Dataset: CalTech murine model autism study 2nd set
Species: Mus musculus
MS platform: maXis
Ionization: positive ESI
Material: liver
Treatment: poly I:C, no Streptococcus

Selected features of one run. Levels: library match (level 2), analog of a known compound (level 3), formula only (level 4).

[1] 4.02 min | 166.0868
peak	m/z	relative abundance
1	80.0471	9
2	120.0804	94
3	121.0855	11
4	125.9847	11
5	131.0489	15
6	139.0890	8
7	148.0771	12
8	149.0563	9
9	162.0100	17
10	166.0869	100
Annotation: Composition C9H12NO2+; not identified further. May be an in-source fragment.
Fragment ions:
120.0804 C8H10N+ loss of CH2O2
131.0489 C9H7O+ loss of H2O + NH3
166.0869 C9H12NO2+ precursor

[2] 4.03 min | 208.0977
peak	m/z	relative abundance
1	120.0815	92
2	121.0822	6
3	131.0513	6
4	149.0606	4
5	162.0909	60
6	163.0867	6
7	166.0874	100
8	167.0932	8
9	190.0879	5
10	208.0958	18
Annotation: [M+H]+ of N-acetylphenylalanine (C11H13NO3); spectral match. CC(=O)NC(Cc1ccccc1)C(=O)O. (Carboxylic acids and derivatives).
Fragment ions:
120.0815 C8H10N+ phenylalanine immonium
149.0606 C9H9O2+ (*C(Cc1ccccc1)C(=O)O)
162.0909 C10H12NO+ loss of CH2O2
166.0874 C9H12NO2+ loss of C2H2O
190.0879 C11H12NO2+ loss of H2O
208.0958 C11H14NO3+ precursor

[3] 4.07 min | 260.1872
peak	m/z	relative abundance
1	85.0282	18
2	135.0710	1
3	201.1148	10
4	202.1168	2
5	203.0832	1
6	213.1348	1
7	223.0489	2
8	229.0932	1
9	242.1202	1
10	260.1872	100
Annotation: Composition C13H26NO4+; not identified further.
Fragment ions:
85.0282 C4H5O2+
260.1872 C13H26NO4+ precursor

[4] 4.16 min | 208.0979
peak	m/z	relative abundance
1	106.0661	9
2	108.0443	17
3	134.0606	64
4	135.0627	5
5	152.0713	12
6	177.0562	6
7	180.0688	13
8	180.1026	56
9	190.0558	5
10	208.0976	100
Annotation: Composition C11H14NO3+; not identified further.
Fragment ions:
106.0661 C7H8N+
108.0443 C6H6NO+
134.0606 C8H8NO+ loss of C3H6O2
152.0713 C8H10NO2+ loss of C3H4O
180.1026 C10H14NO2+ loss of CO
208.0976 C11H14NO3+ precursor

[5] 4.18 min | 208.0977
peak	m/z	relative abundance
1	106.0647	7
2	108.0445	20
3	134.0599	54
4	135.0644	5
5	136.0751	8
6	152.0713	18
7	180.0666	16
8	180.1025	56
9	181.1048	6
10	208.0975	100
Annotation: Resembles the [M+H-H2O]+ spectrum of 3-[5-acetyl-4-(carboxymethyl)-1H-pyrrol-3-yl]propanoic acid (CC(=O)c1[nH]cc(CCC(=O)O)c1CC(=O)O, m/z 222.0761); the precursor differs by +H2 -O. Ion formula C11H14NO3+. The link is tentative.
Fragment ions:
106.0647 C7H8N+
134.0599 C8H8NO+ loss of C3H6O2
136.0751 C8H10NO+ loss of C3H4O2
152.0713 C8H10NO2+ loss of C3H4O
180.0666 C9H10NO3+ loss of C2H4
180.1025 C10H14NO2+ loss of CO
208.0975 C11H14NO3+ precursor

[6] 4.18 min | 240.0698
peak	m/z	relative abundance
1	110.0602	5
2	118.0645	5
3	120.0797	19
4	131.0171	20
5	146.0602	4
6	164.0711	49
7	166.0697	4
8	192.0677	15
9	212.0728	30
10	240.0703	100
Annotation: Composition C11H14NO3S+; not identified further. Another ion of the same compound would help confirm this.
Fragment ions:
110.0602 C6H8NO+
118.0645 C8H8N+
131.0171 C5H7O2S+
146.0602 C9H8NO+ loss of C2H6O2S
164.0711 C9H10NO2+ loss of C2H4OS
166.0697 C9H12NS+ loss of C2H2O3
240.0703 C11H14NO3S+ precursor

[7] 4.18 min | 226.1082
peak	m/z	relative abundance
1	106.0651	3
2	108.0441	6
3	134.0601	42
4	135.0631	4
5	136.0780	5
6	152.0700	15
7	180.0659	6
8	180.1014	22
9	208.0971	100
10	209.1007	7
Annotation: Likely formula C11H15NO4 ([M+H]+, ion C11H16NO4+).
Fragment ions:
108.0441 C6H6NO+
134.0601 C8H8NO+ loss of C3H8O3
152.0700 C8H10NO2+ loss of C3H6O2
180.0659 C9H10NO3+ loss of C2H6O
180.1014 C10H14NO2+ loss of CH2O2
208.0971 C11H14NO3+ loss of H2O
Structure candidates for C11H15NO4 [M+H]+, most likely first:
CCOC(=O)C(C)n1c(C=O)ccc1CO (in silico) (0.15)
not listed (0.85)

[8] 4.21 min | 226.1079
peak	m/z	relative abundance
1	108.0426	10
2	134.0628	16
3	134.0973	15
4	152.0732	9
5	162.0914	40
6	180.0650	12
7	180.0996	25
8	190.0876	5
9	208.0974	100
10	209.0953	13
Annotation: Likely formula C11H15NO4 ([M+H]+, ion C11H16NO4+).
Fragment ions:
134.0973 C9H12N+ loss of C2H4O4
162.0914 C10H12NO+ loss of CH2O2 + H2O
180.0650 C9H10NO3+ loss of C2H6O
190.0876 C11H12NO2+ loss of 2 H2O
208.0974 C11H14NO3+ loss of H2O

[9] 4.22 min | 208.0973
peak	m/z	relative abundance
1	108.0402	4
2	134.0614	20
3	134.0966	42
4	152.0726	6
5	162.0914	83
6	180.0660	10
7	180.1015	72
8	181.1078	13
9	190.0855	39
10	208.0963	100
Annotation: Likely formula C11H13NO3 ([M+H]+, ion C11H14NO3+).
Fragment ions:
134.0966 C9H12N+ loss of C2H2O3
162.0914 C10H12NO+ loss of CH2O2
180.0660 C9H10NO3+ loss of C2H4
180.1015 C10H14NO2+ loss of CO
208.0963 C11H14NO3+ precursor

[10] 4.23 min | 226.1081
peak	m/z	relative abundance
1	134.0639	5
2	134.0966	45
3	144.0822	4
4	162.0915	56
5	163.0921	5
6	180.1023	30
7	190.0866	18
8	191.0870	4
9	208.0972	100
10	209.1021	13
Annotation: Likely formula C11H15NO4 ([M+H]+, ion C11H16NO4+).
Fragment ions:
134.0966 C9H12N+ loss of C2H4O4
162.0915 C10H12NO+ loss of CH2O2 + H2O
180.1023 C10H14NO2+ loss of CH2O2
190.0866 C11H12NO2+ loss of 2 H2O
208.0972 C11H14NO3+ loss of H2O

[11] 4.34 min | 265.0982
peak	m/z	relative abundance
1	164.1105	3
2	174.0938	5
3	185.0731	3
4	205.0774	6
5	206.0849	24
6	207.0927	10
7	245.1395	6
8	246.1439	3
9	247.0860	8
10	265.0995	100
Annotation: Likely formula C16H12N2O2 ([M+H]+, ion C16H13N2O2+). Class: Harmala alkaloids.
Fragment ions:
205.0774 C14H9N2+ loss of C2H4O2
206.0849 C14H10N2+•
207.0927 C14H11N2+ loss of C2H2O2
247.0860 C16H11N2O+ loss of H2O
265.0995 C16H13N2O2+ precursor
Structure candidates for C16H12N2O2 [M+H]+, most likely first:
Perlolyrine, OCc1ccc(-c2nccc3c2[nH]c2ccccc23)o1 (0.47)
OCc1ccc(-c2nccc3[nH]c4ccccc4c23)o1 (0.11)
[2-(9H-pyrido[3,4-b]indol-1-yl)furan-3-yl]methanol, OCc1ccoc1-c1nccc2c1[nH]c1ccccc12 (0.06)
not listed (0.36)

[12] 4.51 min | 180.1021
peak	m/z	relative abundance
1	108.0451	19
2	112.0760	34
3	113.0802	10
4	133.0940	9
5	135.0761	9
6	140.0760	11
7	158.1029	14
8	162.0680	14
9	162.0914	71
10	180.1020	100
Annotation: Likely formula C10H13NO2 ([M+H]+, ion C10H14NO2+).
Fragment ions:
108.0451 C6H6NO+ loss of C4H8O
112.0760 C6H10NO+ loss of C4H4O
162.0680 C10H10O2+•
162.0914 C10H12NO+ loss of H2O
180.1020 C10H14NO2+ precursor
Structure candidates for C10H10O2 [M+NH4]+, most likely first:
Safrole, C=CCc1ccc2c(c1)OCO2 (0.16)
not listed (0.84)

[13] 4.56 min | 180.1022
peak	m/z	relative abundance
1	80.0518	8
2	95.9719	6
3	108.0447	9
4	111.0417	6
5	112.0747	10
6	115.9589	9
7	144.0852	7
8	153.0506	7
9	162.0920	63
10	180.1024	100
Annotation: Likely formula C10H13NO2 ([M+H]+, ion C10H14NO2+).
Fragment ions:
108.0447 C6H6NO+ loss of C4H8O
162.0920 C10H12NO+ loss of H2O
180.1024 C10H14NO2+ precursor

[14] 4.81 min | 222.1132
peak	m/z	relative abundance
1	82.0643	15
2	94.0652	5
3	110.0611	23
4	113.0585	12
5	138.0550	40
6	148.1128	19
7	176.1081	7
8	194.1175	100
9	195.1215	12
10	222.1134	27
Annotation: Composition C12H16NO3+; not identified further.
Fragment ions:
94.0652 C6H8N+
110.0611 C6H8NO+
138.0550 C7H8NO2+ loss of C5H8O
148.1128 C10H14N+ loss of C2H2O3
176.1081 C11H14NO+ loss of CH2O2
194.1175 C11H16NO2+ loss of CO
222.1134 C12H16NO3+ precursor

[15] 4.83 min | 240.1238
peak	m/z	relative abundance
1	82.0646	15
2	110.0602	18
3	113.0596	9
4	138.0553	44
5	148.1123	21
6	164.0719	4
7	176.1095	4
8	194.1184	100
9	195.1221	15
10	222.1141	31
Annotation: Likely formula C12H17NO4 ([M+H]+, ion C12H18NO4+).
Fragment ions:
82.0646 C5H8N+
110.0602 C6H8NO+
113.0596 C6H9O2+
138.0553 C7H8NO2+
148.1123 C10H14N+ loss of C2H4O4
164.0719 C9H10NO2+ loss of C3H8O2
194.1184 C11H16NO2+ loss of CH2O2
222.1141 C12H16NO3+ loss of H2O

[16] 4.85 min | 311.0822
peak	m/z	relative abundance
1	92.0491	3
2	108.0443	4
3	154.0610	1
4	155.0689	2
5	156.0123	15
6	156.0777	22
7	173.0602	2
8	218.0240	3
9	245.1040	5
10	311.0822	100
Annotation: C12H14N4O4S, seen as [M+H]+. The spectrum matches Sulfadimethoxine, COc1cc(NS(=O)(=O)c2ccc(N)cc2)nc(OC)n1 (MSI level 2). The isomer Sulfadoxine (COc1ncnc(NS(=O)(=O)c2ccc(N)cc2)c1OC) fits about as well. Class: Benzenoids > Benzene and substituted derivatives.
Fragment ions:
92.0491 C6H6N+
108.0443 C6H6NO+
154.0610 C6H8N3O2+
156.0123 C6H6NO2S+
156.0777 C6H10N3O2+
218.0240 C6H8N3O4S+ loss of C6H7N
245.1040 C12H13N4O2+ loss of H2O2S
311.0822 C12H15N4O4S+ precursor

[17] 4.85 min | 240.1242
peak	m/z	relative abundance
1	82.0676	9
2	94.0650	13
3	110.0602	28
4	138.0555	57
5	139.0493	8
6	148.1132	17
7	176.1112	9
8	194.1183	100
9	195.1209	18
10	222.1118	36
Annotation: Likely formula C12H17NO4 ([M+H]+, ion C12H18NO4+).
Fragment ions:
94.0650 C6H8N+
110.0602 C6H8NO+
138.0555 C7H8NO2+
148.1132 C10H14N+ loss of C2H4O4
194.1183 C11H16NO2+ loss of CH2O2
222.1118 C12H16NO3+ loss of H2O

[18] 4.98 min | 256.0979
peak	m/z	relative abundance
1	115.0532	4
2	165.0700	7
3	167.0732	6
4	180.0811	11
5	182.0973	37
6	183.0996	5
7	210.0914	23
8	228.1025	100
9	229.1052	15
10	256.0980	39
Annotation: Composition C15H14NO3+; not identified further.
Fragment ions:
165.0700 C13H9+ loss of C2H5NO3
180.0811 C13H10N+ loss of C2H4O3
182.0973 C13H12N+ loss of C2H2O3
210.0914 C14H12NO+ loss of CH2O2
228.1025 C14H14NO2+ loss of CO
256.0980 C15H14NO3+ precursor

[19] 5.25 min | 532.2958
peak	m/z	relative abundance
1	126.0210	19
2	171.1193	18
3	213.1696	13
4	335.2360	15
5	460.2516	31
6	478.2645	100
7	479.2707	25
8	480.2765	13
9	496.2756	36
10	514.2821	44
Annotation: Composition C26H46NO8S+; not identified further.
Fragment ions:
335.2360 C24H31O+
460.2516 C26H38NO4S+ loss of H8O4
478.2645 C26H40NO5S+ loss of 3 H2O
496.2756 C26H42NO6S+ loss of 2 H2O
514.2821 C26H44NO7S+ loss of H2O
Structure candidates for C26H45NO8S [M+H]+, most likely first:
CC(CCC(=O)NCCS(=O)(=O)O)C1CCC2(O)C3C(O)CC4CC(O)CC(O)C4(C)C3CCC12C (0.13)
CC(CCC(=O)NCCS(=O)(=O)O)C1CCC2C3C(O)CC4C(O)C(O)CCC4(C)C3CC(O)C12C (0.12)
CC(CCC(=O)NCCS(=O)(=O)O)C1CCC2C3C(O)C(O)C4CC(O)CCC4(C)C3CC(O)C12C (in silico) (0.04)
not listed (0.71)

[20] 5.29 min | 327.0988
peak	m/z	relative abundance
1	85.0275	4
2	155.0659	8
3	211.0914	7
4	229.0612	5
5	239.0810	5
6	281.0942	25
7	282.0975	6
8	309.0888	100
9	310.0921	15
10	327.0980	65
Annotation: Likely formula C17H14N2O5 ([M+H]+, ion C17H15N2O5+).
Fragment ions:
229.0612 C12H9N2O3+ loss of C5H6O2
239.0810 C14H11N2O2+ loss of C3H4O3
281.0942 C16H13N2O3+ loss of CH2O2
309.0888 C17H13N2O4+ loss of H2O
327.0980 C17H15N2O5+ precursor

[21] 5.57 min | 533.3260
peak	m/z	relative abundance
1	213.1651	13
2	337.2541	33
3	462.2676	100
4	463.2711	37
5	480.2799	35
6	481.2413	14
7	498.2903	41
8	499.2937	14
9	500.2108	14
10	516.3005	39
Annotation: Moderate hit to Taurocholic acid, CC(CCC(=O)NCCS(=O)(=O)O)C1CCC2C3C(O)CC4CC(O)CCC4(C)C3CC(O)C12C; C26H45NO7S as [M+NH4]+. The formula is firmer than the structure. Class: Lipids and lipid-like molecules > Steroids and steroid derivatives.
Fragment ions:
213.1651 C16H21+
462.2676 C26H40NO4S+ loss of H9NO3
480.2799 C26H42NO5S+ loss of 2 H2O + NH3
498.2903 C26H44NO6S+ loss of H2O + NH3
516.3005 C26H46NO7S+ loss of NH3

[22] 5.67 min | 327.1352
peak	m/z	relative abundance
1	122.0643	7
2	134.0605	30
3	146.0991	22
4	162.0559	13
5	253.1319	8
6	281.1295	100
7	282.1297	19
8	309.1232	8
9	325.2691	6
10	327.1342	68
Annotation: Likely formula C18H18N2O4 ([M+H]+, ion C18H19N2O4+).
Fragment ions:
134.0605 C8H8NO+
162.0559 C9H8NO2+
281.1295 C17H17N2O2+ loss of CH2O2
309.1232 C18H17N2O3+ loss of H2O
327.1342 C18H19N2O4+ precursor

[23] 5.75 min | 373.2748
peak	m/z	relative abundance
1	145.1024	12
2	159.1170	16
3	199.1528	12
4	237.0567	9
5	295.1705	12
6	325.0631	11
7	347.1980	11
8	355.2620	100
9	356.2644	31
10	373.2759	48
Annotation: Composition C24H37O3+; not identified further.
Fragment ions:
145.1024 C11H13+
159.1170 C12H15+
355.2620 C24H35O2+ loss of H2O
373.2759 C24H37O3+ precursor

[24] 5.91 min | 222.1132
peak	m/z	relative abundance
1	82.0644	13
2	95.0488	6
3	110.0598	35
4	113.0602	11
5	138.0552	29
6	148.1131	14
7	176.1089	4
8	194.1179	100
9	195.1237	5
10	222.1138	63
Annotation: Likely formula C12H15NO3 ([M+H]+, ion C12H16NO3+).
Fragment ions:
82.0644 C5H8N+
95.0488 C6H7O+
110.0598 C6H8NO+
113.0602 C6H9O2+
138.0552 C7H8NO2+ loss of C5H8O
148.1131 C10H14N+ loss of C2H2O3
194.1179 C11H16NO2+ loss of CO
222.1138 C12H16NO3+ precursor
Structure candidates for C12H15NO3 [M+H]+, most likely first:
CCC(C)C1C(=O)OCc2ccc(C=O)n21 (0.23)
Cc1ccc(C=O)n1C1C(=O)OC(C)C1C (in silico) (0.03)
not listed (0.74)

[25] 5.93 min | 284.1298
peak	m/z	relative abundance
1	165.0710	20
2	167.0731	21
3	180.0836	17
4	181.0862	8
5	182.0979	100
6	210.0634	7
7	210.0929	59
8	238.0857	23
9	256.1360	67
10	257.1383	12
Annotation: Likely formula C17H17NO3 ([M+H]+, ion C17H18NO3+).
Fragment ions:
165.0710 C13H9+
167.0731 C12H9N+•
182.0979 C13H12N+
210.0929 C14H12NO+ loss of C3H6O2
238.0857 C15H12NO2+ loss of C2H6O

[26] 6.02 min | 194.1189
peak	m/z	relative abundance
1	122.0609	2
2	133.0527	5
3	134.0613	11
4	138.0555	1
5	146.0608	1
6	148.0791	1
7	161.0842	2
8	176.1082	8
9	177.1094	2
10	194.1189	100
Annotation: Likely formula C11H15NO2 ([M+H]+, ion C11H16NO2+).
Fragment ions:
122.0609 C7H8NO+ loss of C4H8O
133.0527 C8H7NO+•
134.0613 C8H8NO+ loss of C3H8O
138.0555 C7H8NO2+ loss of C4H8
146.0608 C9H8NO+ loss of C2H8O
161.0842 C10H11NO+•
176.1082 C11H14NO+ loss of H2O
194.1189 C11H16NO2+ precursor

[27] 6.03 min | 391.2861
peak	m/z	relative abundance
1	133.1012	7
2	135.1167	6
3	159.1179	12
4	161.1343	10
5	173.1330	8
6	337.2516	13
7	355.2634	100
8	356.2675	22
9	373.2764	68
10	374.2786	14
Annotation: Composition C24H39O4+; not identified further. Class: Steroids and steroid derivatives.
Fragment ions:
133.1012 C10H13+
135.1167 C10H15+
159.1179 C12H15+
173.1330 C13H17+
337.2516 C24H33O+ loss of 3 H2O
355.2634 C24H35O2+ loss of 2 H2O
373.2764 C24H37O3+ loss of H2O

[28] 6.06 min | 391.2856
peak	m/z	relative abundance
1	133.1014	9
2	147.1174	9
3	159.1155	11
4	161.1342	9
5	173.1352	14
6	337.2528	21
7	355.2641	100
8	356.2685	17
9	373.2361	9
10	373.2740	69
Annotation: Composition C24H39O4+; not identified further. Class: Steroids and steroid derivatives.
Fragment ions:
133.1014 C10H13+
147.1174 C11H15+
337.2528 C24H33O+ loss of 3 H2O
355.2641 C24H35O2+ loss of 2 H2O
373.2740 C24H37O3+ loss of H2O

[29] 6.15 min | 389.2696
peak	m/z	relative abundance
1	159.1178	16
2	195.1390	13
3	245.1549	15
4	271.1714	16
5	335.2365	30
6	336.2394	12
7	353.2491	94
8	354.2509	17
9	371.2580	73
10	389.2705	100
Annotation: Composition C24H37O4+; not identified further. Class: Steroids and steroid derivatives.
Fragment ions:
159.1178 C12H15+
195.1390 C12H19O2+
245.1549 C16H21O2+
271.1714 C18H23O2+
335.2365 C24H31O+ loss of 3 H2O
353.2491 C24H33O2+ loss of 2 H2O
371.2580 C24H35O3+ loss of H2O
389.2705 C24H37O4+ precursor

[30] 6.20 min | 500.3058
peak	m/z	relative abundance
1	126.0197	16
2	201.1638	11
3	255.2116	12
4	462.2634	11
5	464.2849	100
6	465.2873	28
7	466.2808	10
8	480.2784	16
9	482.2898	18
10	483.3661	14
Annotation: Composition C26H46NO6S+; not identified further. Class: Steroids and steroid derivatives.
Fragment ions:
126.0197 C5H4NO3+
201.1638 C15H21+
255.2116 C19H27+
464.2849 C26H42NO4S+ loss of 2 H2O
Structure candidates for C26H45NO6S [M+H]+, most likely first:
Taurodeoxycholic acid, CC(CCC(=O)NCCS(=O)(=O)O)C1CCC2C3CCC4CC(O)CCC4(C)C3CC(O)C12C (0.26)
CC(CCC(=O)NCCS(=O)(=O)O)C1CCC2C1C(C)CC1C2C(O)CC2CC(O)CCC21C (0.05)
not listed (0.69)

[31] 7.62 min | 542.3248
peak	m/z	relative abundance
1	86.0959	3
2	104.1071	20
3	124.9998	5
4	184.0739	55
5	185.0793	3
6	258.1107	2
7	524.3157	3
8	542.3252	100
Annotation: LPC 20:5, C28H48NO7P, [M+H]+; lysophosphatidylcholine by its class-specific fragments. The chain is known only by its carbons and double bonds.
Fragment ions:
86.0959 C5H12N+
104.1071 C5H14NO+
124.9998 C2H6O4P+
184.0739 C5H15NO4P+
258.1107 C8H21NO6P+
524.3157 C28H47NO6P+ loss of H2O
542.3252 C28H49NO7P+ precursor

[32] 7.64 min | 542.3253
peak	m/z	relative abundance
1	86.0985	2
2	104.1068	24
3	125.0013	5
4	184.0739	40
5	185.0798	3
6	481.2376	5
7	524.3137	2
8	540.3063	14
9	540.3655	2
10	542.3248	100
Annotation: Level 3: LPC 20:5 | C28H48NO7P | [M+H]+.
Fragment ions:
104.1068 C5H14NO+
184.0739 C5H15NO4P+
524.3137 C28H47NO6P+ loss of H2O
542.3248 C28H49NO7P+ precursor

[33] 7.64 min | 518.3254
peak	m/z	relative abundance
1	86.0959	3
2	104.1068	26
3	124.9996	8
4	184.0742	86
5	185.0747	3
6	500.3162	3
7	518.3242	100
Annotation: Lipid: LPC 18:3 (C26H48NO7P, [M+H]+).
Fragment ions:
104.1068 C5H14NO+
124.9996 C2H6O4P+
184.0742 C5H15NO4P+
500.3162 C26H47NO6P+ loss of H2O
518.3242 C26H49NO7P+ precursor

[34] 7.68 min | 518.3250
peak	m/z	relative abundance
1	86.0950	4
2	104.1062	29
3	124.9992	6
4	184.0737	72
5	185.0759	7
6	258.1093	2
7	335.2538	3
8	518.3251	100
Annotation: Fragments are those of a lysophosphatidylcholine. Mass fits LPC 18:3, C26H48NO7P, as [M+H]+.
Fragment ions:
104.1062 C5H14NO+
124.9992 C2H6O4P+
184.0737 C5H15NO4P+
518.3251 C26H49NO7P+ precursor

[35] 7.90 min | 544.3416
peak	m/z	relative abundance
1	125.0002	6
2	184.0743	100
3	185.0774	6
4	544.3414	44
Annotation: Likely formula C28H50NO7P ([M+H]+, ion C28H51NO7P+). Class: Glycerophospholipids.
Fragment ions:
125.0002 C2H6O4P+
184.0743 C5H15NO4P+
544.3414 C28H51NO7P+ precursor

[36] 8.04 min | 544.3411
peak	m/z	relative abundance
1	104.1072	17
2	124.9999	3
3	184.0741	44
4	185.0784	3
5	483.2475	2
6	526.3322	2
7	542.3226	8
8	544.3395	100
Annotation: Level 3: LPC 20:4 | C28H50NO7P | [M+H]+.
Fragment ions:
104.1072 C5H14NO+
124.9999 C2H6O4P+
184.0741 C5H15NO4P+
544.3395 C28H51NO7P+ precursor

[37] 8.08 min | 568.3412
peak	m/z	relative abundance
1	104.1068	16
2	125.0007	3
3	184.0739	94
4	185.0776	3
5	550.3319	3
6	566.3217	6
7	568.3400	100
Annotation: lysophosphatidylcholine; LPC 22:6; C30H50NO7P; [M+H]+. Double-bond position and branching are not determined.
Fragment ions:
104.1068 C5H14NO+
184.0739 C5H15NO4P+
568.3400 C30H51NO7P+ precursor

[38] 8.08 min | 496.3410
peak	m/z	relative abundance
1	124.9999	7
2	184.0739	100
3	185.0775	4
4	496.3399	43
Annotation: Composition C24H51NO7P+; not identified further. Class: Glycerophospholipids.
Fragment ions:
124.9999 C2H6O4P+
184.0739 C5H15NO4P+
496.3399 C24H51NO7P+ precursor
